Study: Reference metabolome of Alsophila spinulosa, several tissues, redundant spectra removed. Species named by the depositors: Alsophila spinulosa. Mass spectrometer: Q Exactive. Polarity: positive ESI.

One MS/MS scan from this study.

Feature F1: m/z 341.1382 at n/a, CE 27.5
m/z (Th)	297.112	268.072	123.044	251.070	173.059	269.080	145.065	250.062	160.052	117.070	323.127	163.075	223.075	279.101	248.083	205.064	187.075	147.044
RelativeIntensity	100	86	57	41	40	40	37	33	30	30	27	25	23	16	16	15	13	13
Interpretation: Ion formula C20H21O5+; adduct and structure open. Estimated probability 1.00.
Fragment ions: 323.127 C20H19O4+; 297.112 C18H17O4+; 279.101 C18H15O3+; 269.080 C16H13O4+; 268.072 C16H12O4+•; 251.070 C16H11O3+; 250.062 C16H10O3+•; 248.083 C17H12O2+•; 223.075 C15H11O2+; 205.064 C15H9O+; 187.075 C12H11O2+; 173.059 C11H9O2+; 163.075 C10H11O2+; 160.052 C10H8O2+•; 147.044 C9H7O2+; 145.065 C10H9O+; 123.044 C7H7O2+; 117.070 C9H9+
